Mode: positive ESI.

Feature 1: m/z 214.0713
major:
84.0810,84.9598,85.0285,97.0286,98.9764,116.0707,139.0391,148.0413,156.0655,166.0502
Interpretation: Composition C9H12NO5+; not identified further. Confidence 0.91. It comes off at 31 s.
Annotated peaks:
- 166.0502 = C8H8NO3+ loss of CH4O2
- 156.0655 = C7H10NO3+ loss of C2H2O2
- 139.0391 = C7H7O3+ loss of C2H5NO2
- 116.0707 = C5H10NO2+ loss of C4H2O3
- 97.0286 = C5H5O2+
- 85.0285 = C4H5O2+
- 84.0810 = C5H10N+

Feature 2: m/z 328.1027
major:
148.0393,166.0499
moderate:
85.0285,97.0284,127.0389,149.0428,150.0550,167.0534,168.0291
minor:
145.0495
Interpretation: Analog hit: 3-[4-[(2S,3R,4S,5S,6R)-3,4,5-trihydroxy-6-(hydroxymethyl)oxan-2-yl]oxyphenyl]prop-2-enoic acid | O=C(O)C=Cc1ccc(OC2OC(CO)C(O)C(O)C2O)cc1 | [M+H]+ | delta +0.9952 | +N -CH. (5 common, 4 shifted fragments) Formula C14H17NO8, [M+H]+. The formula is firmer than the structure. It comes off at 32 s.
Annotated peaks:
- 166.0499 = C8H8NO3+
- 148.0393 = C8H6NO2+
- 145.0495 = C6H9O4+
- 127.0389 = C6H7O3+
- 97.0284 = C5H5O2+
- 85.0285 = C4H5O2+

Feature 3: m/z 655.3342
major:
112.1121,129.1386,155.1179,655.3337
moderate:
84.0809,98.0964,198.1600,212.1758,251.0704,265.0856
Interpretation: C34H47N4O9+; most likely C34H46N4O9 as [M+H]+. No structure assigned. Confidence 0.95. It comes off at 32 s.
Annotated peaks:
- 655.3337 = precursor
- 265.0856 = C17H13O3+
- 251.0704 = C16H11O3+
- 212.1758 = C11H22N3O+
- 198.1600 = C10H20N3O+
- 155.1179 = C8H15N2O+
- 129.1386 = C7H17N2+
- 112.1121 = C7H14N+
- 98.0964 = C6H12N+
- 84.0809 = C5H10N+

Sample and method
Species: Zea mays with Bacillus subtilis
MS platform: Q-Exactive
Preparation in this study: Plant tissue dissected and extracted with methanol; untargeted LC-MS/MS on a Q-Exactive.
Material: corn plant tissue
Treatment: Bacillus subtilis inoculation
Extract: methanol
Project: Corn-Bacillus Interaction V
